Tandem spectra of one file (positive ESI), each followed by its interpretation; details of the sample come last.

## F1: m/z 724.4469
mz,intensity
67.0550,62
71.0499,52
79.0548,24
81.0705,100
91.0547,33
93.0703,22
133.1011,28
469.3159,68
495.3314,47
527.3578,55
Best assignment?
Likely formula C35H62O14 ([M+NH4]+, ion C35H66NO14+). Energy setting: 27.5.
Fragment ions: m/z 67.0550 C5H7+; m/z 71.0499 C4H7O+; m/z 79.0548 C6H7+; m/z 81.0705 C6H9+; m/z 91.0547 C7H7+; m/z 93.0703 C7H9+; m/z 133.1011 C10H13+; m/z 469.3159 C26H45O7+; m/z 527.3578 C29H51O8+

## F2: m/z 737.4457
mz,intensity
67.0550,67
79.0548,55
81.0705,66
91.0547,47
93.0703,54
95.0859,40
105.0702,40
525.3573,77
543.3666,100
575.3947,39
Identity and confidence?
Composition C40H65O12+; not identified further. Energy setting: 27.5.
Fragment ions: m/z 67.0550 C5H7+; m/z 79.0548 C6H7+; m/z 81.0705 C6H9+; m/z 91.0547 C7H7+; m/z 93.0703 C7H9+; m/z 95.0859 C7H11+; m/z 105.0702 C8H9+; m/z 525.3573 C33H49O5+; m/z 543.3666 C33H51O6+; m/z 575.3947 C34H55O7+

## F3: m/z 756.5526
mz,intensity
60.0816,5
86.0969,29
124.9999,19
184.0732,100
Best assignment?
Level 3: PC 34:3 | C42H78NO8P | [M+H]+. Only the total of carbons and double bonds is known. Energy setting: 27.5.
Fragment ions: m/z 60.0816 C3H10N+; m/z 86.0969 C5H12N+; m/z 124.9999 C2H6O4P+; m/z 184.0732 C5H15NO4P+

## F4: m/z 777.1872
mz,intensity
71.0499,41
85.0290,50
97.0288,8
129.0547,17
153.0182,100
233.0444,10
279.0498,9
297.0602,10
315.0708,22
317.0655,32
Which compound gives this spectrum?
Likely formula C35H36O20 ([M+H]+, ion C35H37O20+). Energy setting: 27.5.
Fragment ions: m/z 71.0499 C4H7O+; m/z 85.0290 C4H5O2+; m/z 97.0288 C5H5O2+; m/z 129.0547 C6H9O3+; m/z 153.0182 C7H5O4+; m/z 233.0444 C12H9O5+; m/z 279.0498 C13H11O7+; m/z 297.0602 C13H13O8+; m/z 315.0708 C13H15O9+; m/z 317.0655 C16H13O7+
Candidates for C35H36O20 [M+H]+, with the chance of each: COc1cc(-c2oc3cc(O)cc(O)c3c(=O)c2OC2OC(COC3OC(C)C(O)C(O)C3O)C(O)C(O)C2OC(=O)c2cc(O)c(O)c(O)c2)ccc1O (in silico) (0.20); not listed (0.80)

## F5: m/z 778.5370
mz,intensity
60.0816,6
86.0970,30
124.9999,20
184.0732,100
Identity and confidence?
Level 3: PC 36:6 | C44H76NO8P | [M+H]+. Energy setting: 27.5.
Fragment ions: m/z 60.0816 C3H10N+; m/z 86.0970 C5H12N+; m/z 124.9999 C2H6O4P+; m/z 184.0732 C5H15NO4P+

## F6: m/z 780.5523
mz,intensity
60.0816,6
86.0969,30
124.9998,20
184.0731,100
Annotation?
Lipid: PC 36:5 (C44H78NO8P, [M+H]+). Only the total of carbons and double bonds is known. Energy setting: 27.5.
Fragment ions: m/z 60.0816 C3H10N+; m/z 86.0969 C5H12N+; m/z 124.9998 C2H6O4P+; m/z 184.0731 C5H15NO4P+

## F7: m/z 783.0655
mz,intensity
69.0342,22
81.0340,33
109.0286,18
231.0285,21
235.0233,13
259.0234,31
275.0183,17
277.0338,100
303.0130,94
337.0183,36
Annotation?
Likely formula C34H22O22 ([M+H]+, ion C34H23O22+). Energy setting: 27.5.
Fragment ions: m/z 69.0342 C4H5O+; m/z 81.0340 C5H5O+; m/z 109.0286 C6H5O2+; m/z 231.0285 C12H7O5+; m/z 235.0233 C11H7O6+; m/z 259.0234 C13H7O6+; m/z 275.0183 C13H7O7+; m/z 277.0338 C13H9O7+; m/z 337.0183 C14H9O10+

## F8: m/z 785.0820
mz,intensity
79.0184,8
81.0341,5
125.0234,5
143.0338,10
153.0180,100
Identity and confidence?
Composition C34H25O22+; not identified further. Energy setting: 27.5.
Fragment ions: m/z 79.0184 C5H3O+; m/z 81.0341 C5H5O+; m/z 125.0234 C6H5O3+; m/z 143.0338 C6H7O4+; m/z 153.0180 C7H5O4+

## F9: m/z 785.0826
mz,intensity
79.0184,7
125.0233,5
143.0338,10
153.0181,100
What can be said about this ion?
Composition C34H25O22+; not identified further. Likely class: Tannins. Energy setting: 27.5.
Fragment ions: m/z 79.0184 C5H3O+; m/z 125.0233 C6H5O3+; m/z 143.0338 C6H7O4+; m/z 153.0181 C7H5O4+

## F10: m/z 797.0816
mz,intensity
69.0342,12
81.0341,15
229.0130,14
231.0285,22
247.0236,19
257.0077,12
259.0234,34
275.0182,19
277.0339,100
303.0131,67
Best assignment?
Composition C35H25O22+; not identified further. Likely class: Tannins. Energy setting: 27.5.
Fragment ions: m/z 69.0342 C4H5O+; m/z 81.0341 C5H5O+; m/z 231.0285 C12H7O5+; m/z 247.0236 C12H7O6+; m/z 259.0234 C13H7O6+; m/z 275.0182 C13H7O7+; m/z 277.0339 C13H9O7+

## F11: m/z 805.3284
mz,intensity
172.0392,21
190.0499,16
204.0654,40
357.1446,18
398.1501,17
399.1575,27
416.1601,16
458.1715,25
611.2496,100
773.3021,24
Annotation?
Level 3: C41H48N4O13 | [M+H]+ | Ep-PxB-5 or isomer | C=CC1=C(C)C(=Cc2[nH]c(C3c4[nH]c(Cc5[nH]c(C=O)c(C)c5CCOC5OC(CO)C(O)C(O)C5O)c(C)c4C(=O)C3C(=O)OC)c(CCC(=O)O)c2C)NC1=O. Energy setting: 27.5.
Fragment ions: m/z 190.0499 C10H8NO3+; m/z 204.0654 C11H10NO3+; m/z 357.1446 C19H21N2O5+; m/z 398.1501 C24H20N3O3+; m/z 399.1575 C24H21N3O3+•; m/z 416.1601 C24H22N3O4+; m/z 458.1715 C26H24N3O5+; m/z 773.3021 C40H45N4O12+ (CH4O lost)

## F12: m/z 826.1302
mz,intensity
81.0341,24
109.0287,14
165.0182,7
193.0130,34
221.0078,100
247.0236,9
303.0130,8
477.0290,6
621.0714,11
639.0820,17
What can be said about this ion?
Likely formula C33H28O24 ([M+NH4]+, ion C33H32NO24+). Energy setting: 27.5.
Fragment ions: m/z 81.0341 C5H5O+; m/z 109.0287 C6H5O2+; m/z 165.0182 C8H5O4+; m/z 193.0130 C9H5O5+; m/z 247.0236 C12H7O6+; m/z 477.0290 C20H13O14+; m/z 621.0714 C26H21O18+; m/z 639.0820 C26H23O19+
Candidates for C33H28O24 [M+NH4]+, with the chance of each: O=C(OC1OC(CO)C2OC(=O)C34CC(=O)C(O)(OC35C(=O)OC3C(O)COC35O)C3(O)Oc5c(O)c(O)cc(c5C34)C(=O)OC1C2O)c1cc(O)c(O)c(O)c1 (0.12); not listed (0.88)

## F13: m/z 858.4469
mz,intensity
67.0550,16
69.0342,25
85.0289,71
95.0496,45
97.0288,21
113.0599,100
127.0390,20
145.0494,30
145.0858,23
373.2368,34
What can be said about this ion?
C42H64O17, [M+NH4]+, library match (level 2). SMILES COC1CC(OC2CCC3(C)C(CCC45CCC(C6=CC(=O)OC6)C(C)(CCC43)C5=O)C2)OC(C)C1OC1OC(COC2OC(CO)C(O)C(O)C2O)C(O)C(O)C1O Stereochemistry is not determined. Energy setting: 27.5.
Fragment ions: m/z 67.0550 C5H7+; m/z 69.0342 C4H5O+; m/z 85.0289 C4H5O2+; m/z 95.0496 C6H7O+; m/z 97.0288 C5H5O2+; m/z 113.0599 C6H9O2+; m/z 127.0390 C6H7O3+; m/z 145.0494 C6H9O4+; m/z 145.0858 C7H13O3+; m/z 373.2368 C23H33O4+

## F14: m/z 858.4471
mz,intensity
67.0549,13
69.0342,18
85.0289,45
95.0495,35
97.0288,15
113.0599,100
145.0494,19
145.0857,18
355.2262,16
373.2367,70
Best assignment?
[M+NH4]+ of C42H64O17; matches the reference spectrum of COC1CC(OC2CCC3(C)C(CCC45CCC(C6=CC(=O)OC6)C(C)(CCC43)C5=O)C2)OC(C)C1OC1OC(COC2OC(CO)C(O)C(O)C2O)C(O)C(O)C1O. Isomers are not excluded. Energy setting: 27.5.
Fragment ions: m/z 67.0549 C5H7+; m/z 69.0342 C4H5O+; m/z 85.0289 C4H5O2+; m/z 95.0495 C6H7O+; m/z 97.0288 C5H5O2+; m/z 113.0599 C6H9O2+; m/z 145.0494 C6H9O4+; m/z 145.0857 C7H13O3+; m/z 355.2262 C23H31O3+; m/z 373.2367 C23H33O4+

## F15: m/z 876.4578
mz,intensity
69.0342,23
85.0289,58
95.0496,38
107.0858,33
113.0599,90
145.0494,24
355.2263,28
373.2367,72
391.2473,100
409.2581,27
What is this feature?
Level 3: related to the [M+NH4]+ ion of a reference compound, COC1CC(OC2CCC3(C)C(CCC45CCC(C6=CC(=O)OC6)C(C)(CCC43)C5=O)C2)OC(C)C1OC1OC(COC2OC(CO)C(O)C(O)C2O)C(O)C(O)C1O, with +H2O (+18.0106 Da). That gives C42H70NO18+. The link is tentative. Energy setting: 27.5.
Fragment ions: m/z 69.0342 C4H5O+; m/z 85.0289 C4H5O2+; m/z 95.0496 C6H7O+; m/z 107.0858 C8H11+; m/z 113.0599 C6H9O2+; m/z 145.0494 C6H9O4+; m/z 355.2263 C23H31O3+; m/z 373.2367 C23H33O4+; m/z 391.2473 C23H35O5+

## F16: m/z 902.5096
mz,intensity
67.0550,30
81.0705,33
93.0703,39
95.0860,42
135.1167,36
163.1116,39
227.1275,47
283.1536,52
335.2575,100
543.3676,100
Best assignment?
Likely formula C45H72O17 ([M+NH4]+, ion C45H76NO17+). Energy setting: 27.5.
Fragment ions: m/z 67.0550 C5H7+; m/z 81.0705 C6H9+; m/z 93.0703 C7H9+; m/z 95.0860 C7H11+; m/z 135.1167 C10H15+; m/z 163.1116 C11H15O+; m/z 227.1275 C12H19O4+; m/z 283.1536 C15H23O5+; m/z 335.2575 C21H35O3+; m/z 543.3676 C33H51O6+

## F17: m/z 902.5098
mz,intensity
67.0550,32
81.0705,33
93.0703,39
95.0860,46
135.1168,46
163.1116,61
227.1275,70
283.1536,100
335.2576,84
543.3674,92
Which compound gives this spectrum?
Likely formula C45H72O17 ([M+NH4]+, ion C45H76NO17+). Energy setting: 27.5.
Fragment ions: m/z 67.0550 C5H7+; m/z 81.0705 C6H9+; m/z 93.0703 C7H9+; m/z 95.0860 C7H11+; m/z 135.1168 C10H15+; m/z 163.1116 C11H15O+; m/z 227.1275 C12H19O4+; m/z 283.1536 C15H23O5+; m/z 335.2576 C21H35O3+; m/z 543.3674 C33H51O6+

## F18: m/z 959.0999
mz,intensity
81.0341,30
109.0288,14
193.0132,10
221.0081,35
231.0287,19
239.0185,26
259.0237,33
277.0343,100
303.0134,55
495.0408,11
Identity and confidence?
Composition C40H31O28+; not identified further. Energy setting: 27.5.
Fragment ions: m/z 81.0341 C5H5O+; m/z 109.0288 C6H5O2+; m/z 193.0132 C9H5O5+; m/z 231.0287 C12H7O5+; m/z 239.0185 C10H7O7+; m/z 259.0237 C13H7O6+; m/z 277.0343 C13H9O7+; m/z 495.0408 C20H15O15+

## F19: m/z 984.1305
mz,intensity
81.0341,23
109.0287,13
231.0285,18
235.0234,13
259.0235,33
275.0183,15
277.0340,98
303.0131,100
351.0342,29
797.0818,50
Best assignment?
Composition C42H34NO27+; not identified further. Energy setting: 27.5.
Fragment ions: m/z 81.0341 C5H5O+; m/z 109.0287 C6H5O2+; m/z 231.0285 C12H7O5+; m/z 235.0234 C11H7O6+; m/z 259.0235 C13H7O6+; m/z 275.0183 C13H7O7+; m/z 277.0340 C13H9O7+; m/z 351.0342 C15H11O10+; m/z 797.0818 C35H25O22+
Candidates for C42H30O27 [M+NH4]+, with the chance of each: COC(=O)C(=O)CC1C(=O)OC2C3COC(=O)c4cc(O)c(O)c(O)c4-c4c(cc(O)c(O)c4O)C(=O)OC2C(OC(=O)c2cc(O)c(O)c4c2C1C(=O)O4)C(OC(=O)c1cc(O)c(O)c(O)c1)O3 (0.08); COC(=O)C1(O)C(=O)C2=C3C(=O)OC(C2O)C(C2OC(=O)c4cc(O)c(O)c(O)c4-c4c(cc(O)c(O)c4O)C(=O)OCC2OC(=O)c2cc(O)c(O)c(O)c2)OC(=O)c2cc(O)c(O)c(O)c2C31 (0.04); not listed (0.88)
